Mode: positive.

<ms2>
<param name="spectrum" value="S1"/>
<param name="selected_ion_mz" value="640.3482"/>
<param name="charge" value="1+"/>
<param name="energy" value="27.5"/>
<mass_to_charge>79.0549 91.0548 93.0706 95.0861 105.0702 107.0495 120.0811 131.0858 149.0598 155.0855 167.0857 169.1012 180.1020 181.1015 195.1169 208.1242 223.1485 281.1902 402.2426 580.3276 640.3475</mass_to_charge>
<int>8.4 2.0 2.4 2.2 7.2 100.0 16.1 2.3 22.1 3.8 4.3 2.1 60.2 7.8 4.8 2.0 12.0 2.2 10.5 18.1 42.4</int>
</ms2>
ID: Ion C36H50NO9+, likely [M+H]+ of C36H49NO9; structure open. Likely class: Prenol lipids.
Assigned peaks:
  640.3475 C36H50NO9+ precursor
  580.3276 C34H46NO7+ (loss of C2H4O2)
  402.2426 C27H32NO2+
  223.1485 C17H19+
  195.1169 C15H15+
  181.1015 C14H13+
  180.1020 C10H14NO2+
  167.0857 C13H11+
  149.0598 C9H9O2+
  120.0811 C8H10N+
  107.0495 C7H7O+
  105.0702 C8H9+
  79.0549 C6H7+

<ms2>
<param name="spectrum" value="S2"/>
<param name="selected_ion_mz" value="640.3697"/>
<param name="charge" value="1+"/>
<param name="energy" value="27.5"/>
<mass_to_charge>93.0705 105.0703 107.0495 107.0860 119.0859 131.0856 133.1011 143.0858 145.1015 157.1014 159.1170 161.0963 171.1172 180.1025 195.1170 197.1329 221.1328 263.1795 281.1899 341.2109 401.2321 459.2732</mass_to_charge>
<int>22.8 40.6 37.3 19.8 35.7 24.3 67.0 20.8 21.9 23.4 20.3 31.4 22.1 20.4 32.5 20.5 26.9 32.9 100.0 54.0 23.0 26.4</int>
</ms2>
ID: Composition C33H54NO11+; not identified further.
Assigned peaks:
  459.2732 C27H39O6+
  401.2321 C24H33O5+
  341.2109 C22H29O3+
  281.1899 C20H25O+
  263.1795 C20H23+
  221.1328 C17H17+
  197.1329 C15H17+
  195.1170 C15H15+
  180.1025 C10H14NO2+
  171.1172 C13H15+
  161.0963 C11H13O+
  159.1170 C12H15+
  157.1014 C12H13+
  145.1015 C11H13+
  143.0858 C11H11+
  133.1011 C10H13+
  131.0856 C10H11+
  119.0859 C9H11+
  107.0860 C8H11+
  107.0495 C7H7O+
  105.0703 C8H9+
  93.0705 C7H9+

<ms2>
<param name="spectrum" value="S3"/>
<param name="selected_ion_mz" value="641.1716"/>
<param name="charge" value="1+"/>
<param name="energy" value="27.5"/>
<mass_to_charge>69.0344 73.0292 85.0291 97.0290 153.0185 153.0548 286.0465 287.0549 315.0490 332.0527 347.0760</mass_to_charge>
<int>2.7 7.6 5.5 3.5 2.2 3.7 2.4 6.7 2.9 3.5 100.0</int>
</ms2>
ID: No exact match. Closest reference: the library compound, COc1cc(O)c2c(=O)c(OC3OC(CO)C(O)C(O)C3OC3OCC(O)C(O)C3O)c(-c3ccc(O)c(O)c3)oc2c1 ([M+H]+ 611.1607), shifted by +30.0106 (+CH2O). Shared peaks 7, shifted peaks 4. Ion C28H33O17+, neutral C28H32O17. Treat the relationship as a lead only.
Assigned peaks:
  347.0760 C17H15O8+
  153.0548 C8H9O3+
  97.0290 C5H5O2+
  85.0291 C4H5O2+
  73.0292 C3H5O2+
  69.0344 C4H5O+

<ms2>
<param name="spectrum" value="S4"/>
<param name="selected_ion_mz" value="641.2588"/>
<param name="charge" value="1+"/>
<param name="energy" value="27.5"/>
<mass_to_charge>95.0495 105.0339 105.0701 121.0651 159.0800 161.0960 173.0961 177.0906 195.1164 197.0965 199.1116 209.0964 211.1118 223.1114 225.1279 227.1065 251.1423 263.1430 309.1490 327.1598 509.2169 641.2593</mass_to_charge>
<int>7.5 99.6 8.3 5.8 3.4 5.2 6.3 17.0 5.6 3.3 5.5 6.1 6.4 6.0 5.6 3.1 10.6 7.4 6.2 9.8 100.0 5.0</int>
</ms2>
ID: Composition C34H41O12+; not identified further.
Assigned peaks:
  641.2593 C34H41O12+ precursor
  509.2169 C29H33O8+
  327.1598 C20H23O4+
  309.1490 C20H21O3+
  263.1430 C19H19O+
  251.1423 C18H19O+
  225.1279 C16H17O+
  223.1114 C16H15O+
  211.1118 C15H15O+
  209.0964 C15H13O+
  199.1116 C14H15O+
  195.1164 C15H15+
  177.0906 C11H13O2+
  173.0961 C12H13O+
  161.0960 C11H13O+
  121.0651 C8H9O+
  105.0701 C8H9+
  105.0339 C7H5O+
  95.0495 C6H7O+

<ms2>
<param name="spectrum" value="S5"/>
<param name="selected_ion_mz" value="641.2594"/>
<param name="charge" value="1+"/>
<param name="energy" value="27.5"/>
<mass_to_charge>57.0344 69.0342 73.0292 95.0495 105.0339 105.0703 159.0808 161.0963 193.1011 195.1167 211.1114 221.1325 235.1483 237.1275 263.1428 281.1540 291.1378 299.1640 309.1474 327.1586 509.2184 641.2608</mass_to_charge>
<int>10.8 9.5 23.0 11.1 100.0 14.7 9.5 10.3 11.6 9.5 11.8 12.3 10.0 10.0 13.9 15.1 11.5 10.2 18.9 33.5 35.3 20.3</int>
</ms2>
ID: Composition C34H41O12+; not identified further.
Assigned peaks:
  641.2608 C34H41O12+ precursor
  509.2184 C29H33O8+
  327.1586 C20H23O4+
  299.1640 C19H23O3+
  291.1378 C20H19O2+
  281.1540 C19H21O2+
  263.1428 C19H19O+
  237.1275 C17H17O+
  235.1483 C18H19+
  221.1325 C17H17+
  211.1114 C15H15O+
  195.1167 C15H15+
  193.1011 C15H13+
  161.0963 C11H13O+
  159.0808 C11H11O+
  105.0703 C8H9+
  105.0339 C7H5O+
  95.0495 C6H7O+
  73.0292 C3H5O2+
  69.0342 C4H5O+
  57.0344 C3H5O+

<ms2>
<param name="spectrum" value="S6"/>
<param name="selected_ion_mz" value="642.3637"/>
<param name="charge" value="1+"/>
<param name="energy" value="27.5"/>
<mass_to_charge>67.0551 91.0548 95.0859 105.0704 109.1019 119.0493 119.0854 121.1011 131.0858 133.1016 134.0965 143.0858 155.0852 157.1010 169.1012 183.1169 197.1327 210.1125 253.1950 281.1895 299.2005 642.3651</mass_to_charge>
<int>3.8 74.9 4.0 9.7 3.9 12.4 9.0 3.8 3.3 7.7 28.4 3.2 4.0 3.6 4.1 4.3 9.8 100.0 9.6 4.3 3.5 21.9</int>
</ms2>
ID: Formula only (level 4): ion C36H52NO9+; adduct uncertain.
Assigned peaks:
  642.3651 C36H52NO9+ precursor
  281.1895 C20H25O+
  253.1950 C19H25+
  210.1125 C11H16NO3+
  197.1327 C15H17+
  183.1169 C14H15+
  169.1012 C13H13+
  155.0852 C12H11+
  134.0965 C9H12N+
  133.1016 C10H13+
  119.0854 C9H11+
  119.0493 C8H7O+
  105.0704 C8H9+
  95.0859 C7H11+
  91.0548 C7H7+

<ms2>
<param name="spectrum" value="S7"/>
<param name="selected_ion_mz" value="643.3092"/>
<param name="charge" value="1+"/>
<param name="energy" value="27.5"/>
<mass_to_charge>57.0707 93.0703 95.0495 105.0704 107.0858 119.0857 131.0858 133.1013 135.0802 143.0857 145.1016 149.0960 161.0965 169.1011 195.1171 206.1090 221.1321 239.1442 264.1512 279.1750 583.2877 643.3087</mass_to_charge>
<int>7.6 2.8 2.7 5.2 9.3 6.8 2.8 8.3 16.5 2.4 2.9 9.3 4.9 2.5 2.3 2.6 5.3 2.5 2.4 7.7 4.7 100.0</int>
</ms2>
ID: Ion C33H48NaO11+, likely [M+Na]+ of C33H48O11; structure open.
Assigned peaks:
  643.3087 C33H48NaO11+ precursor
  583.2877 C31H44NaO9+ (loss of C2H4O2)
  279.1750 C20H23O+
  264.1512 C19H20O+•
  239.1442 C17H19O+
  221.1321 C17H17+
  206.1090 C16H14+•
  195.1171 C15H15+
  169.1011 C13H13+
  161.0965 C11H13O+
  149.0960 C10H13O+
  145.1016 C11H13+
  143.0857 C11H11+
  135.0802 C9H11O+
  133.1013 C10H13+
  131.0858 C10H11+
  119.0857 C9H11+
  107.0858 C8H11+
  105.0704 C8H9+
  95.0495 C6H7O+
  93.0703 C7H9+
  57.0707 C4H9+

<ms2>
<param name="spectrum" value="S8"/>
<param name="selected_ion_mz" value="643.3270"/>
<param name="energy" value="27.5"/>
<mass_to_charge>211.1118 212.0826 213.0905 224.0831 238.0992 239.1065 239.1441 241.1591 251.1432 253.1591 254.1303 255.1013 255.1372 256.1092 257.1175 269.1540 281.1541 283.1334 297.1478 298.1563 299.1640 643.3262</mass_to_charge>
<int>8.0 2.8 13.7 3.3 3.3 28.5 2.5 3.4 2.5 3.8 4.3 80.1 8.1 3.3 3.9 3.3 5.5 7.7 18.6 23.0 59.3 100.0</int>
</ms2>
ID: No confident match or formula.

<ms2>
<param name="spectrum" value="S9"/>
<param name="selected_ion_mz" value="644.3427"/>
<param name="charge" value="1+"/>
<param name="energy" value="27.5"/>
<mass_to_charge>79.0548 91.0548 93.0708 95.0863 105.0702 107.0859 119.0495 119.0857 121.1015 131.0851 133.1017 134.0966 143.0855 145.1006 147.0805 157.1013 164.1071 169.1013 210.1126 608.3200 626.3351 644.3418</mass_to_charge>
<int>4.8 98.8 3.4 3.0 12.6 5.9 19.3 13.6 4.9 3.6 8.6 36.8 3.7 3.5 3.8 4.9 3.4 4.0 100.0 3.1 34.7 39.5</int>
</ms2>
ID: Ion C35H50NO10+, likely [M+H]+ of C35H49NO10; structure open.
Assigned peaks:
  644.3418 C35H50NO10+ precursor
  210.1126 C11H16NO3+
  169.1013 C13H13+
  157.1013 C12H13+
  134.0966 C9H12N+
  133.1017 C10H13+
  121.1015 C9H13+
  119.0857 C9H11+
  119.0495 C8H7O+
  107.0859 C8H11+
  105.0702 C8H9+
  91.0548 C7H7+
  79.0548 C6H7+

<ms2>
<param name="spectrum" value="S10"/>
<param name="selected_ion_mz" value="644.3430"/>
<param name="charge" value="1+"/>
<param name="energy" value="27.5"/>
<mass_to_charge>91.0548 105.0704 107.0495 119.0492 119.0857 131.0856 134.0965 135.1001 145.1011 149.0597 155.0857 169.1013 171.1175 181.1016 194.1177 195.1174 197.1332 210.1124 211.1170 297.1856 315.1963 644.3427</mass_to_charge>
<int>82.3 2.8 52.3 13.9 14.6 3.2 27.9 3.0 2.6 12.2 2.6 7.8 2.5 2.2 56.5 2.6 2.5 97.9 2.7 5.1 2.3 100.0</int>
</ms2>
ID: Composition C35H50NO10+; not identified further.
Assigned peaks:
  644.3427 C35H50NO10+ precursor
  297.1856 C20H25O2+
  210.1124 C11H16NO3+
  194.1177 C11H16NO2+
  169.1013 C13H13+
  149.0597 C9H9O2+
  134.0965 C9H12N+
  119.0857 C9H11+
  119.0492 C8H7O+
  107.0495 C7H7O+
  91.0548 C7H7+

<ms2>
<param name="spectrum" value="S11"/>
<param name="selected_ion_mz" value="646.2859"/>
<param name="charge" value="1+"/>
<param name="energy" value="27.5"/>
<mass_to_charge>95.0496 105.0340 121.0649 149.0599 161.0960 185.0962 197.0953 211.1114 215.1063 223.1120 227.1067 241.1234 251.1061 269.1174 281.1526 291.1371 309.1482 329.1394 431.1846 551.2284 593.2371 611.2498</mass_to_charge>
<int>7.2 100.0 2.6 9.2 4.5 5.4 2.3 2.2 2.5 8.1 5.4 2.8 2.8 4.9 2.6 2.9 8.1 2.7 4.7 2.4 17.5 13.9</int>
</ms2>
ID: Ion C33H44NO12+, likely [M+NH4]+ of C33H40O12; structure open.
Assigned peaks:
  611.2498 C33H39O11+ (loss of H2O + NH3)
  593.2371 C33H37O10+ (loss of 2 H2O + NH3)
  309.1482 C20H21O3+
  269.1174 C17H17O3+
  227.1067 C15H15O2+
  223.1120 C16H15O+
  185.0962 C13H13O+
  161.0960 C11H13O+
  149.0599 C9H9O2+
  105.0340 C7H5O+
  95.0496 C6H7O+
Chance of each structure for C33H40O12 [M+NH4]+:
  CC(=O)OCC1(O)C=CC(=O)C2(C)C(O)C(OC(C)=O)C3=C(C)C(OC(C)=O)CC(O)(C(OC(=O)c4ccccc4)C12)C3(C)C: 6%
  7-Acetylbaccatin III, CC(=O)OC1C(=O)C2(C)C(OC(C)=O)CC3OCC3(OC(C)=O)C2C(OC(=O)c2ccccc2)C2(O)CC(O)C(C)=C1C2(C)C: 5%
  other: 89%

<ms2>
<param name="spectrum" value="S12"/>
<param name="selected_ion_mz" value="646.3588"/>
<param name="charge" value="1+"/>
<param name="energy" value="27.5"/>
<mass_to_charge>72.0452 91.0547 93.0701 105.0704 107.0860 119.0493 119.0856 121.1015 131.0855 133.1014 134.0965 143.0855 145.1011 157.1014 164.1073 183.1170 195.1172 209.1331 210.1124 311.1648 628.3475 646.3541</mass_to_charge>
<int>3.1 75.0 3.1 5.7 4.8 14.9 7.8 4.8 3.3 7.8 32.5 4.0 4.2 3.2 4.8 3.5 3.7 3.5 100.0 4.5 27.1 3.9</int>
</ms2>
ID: Composition C35H52NO10+; not identified further.
Assigned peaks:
  646.3541 C35H52NO10+ precursor
  628.3475 C35H50NO9+ (loss of H2O)
  311.1648 C20H23O3+
  210.1124 C11H16NO3+
  164.1073 C10H14NO+
  145.1011 C11H13+
  143.0855 C11H11+
  134.0965 C9H12N+
  133.1014 C10H13+
  121.1015 C9H13+
  119.0856 C9H11+
  119.0493 C8H7O+
  107.0860 C8H11+
  105.0704 C8H9+
  91.0547 C7H7+

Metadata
Species named by the depositors: Taxus wallichiana var. chinensis
Acquired on: Q Exactive
Data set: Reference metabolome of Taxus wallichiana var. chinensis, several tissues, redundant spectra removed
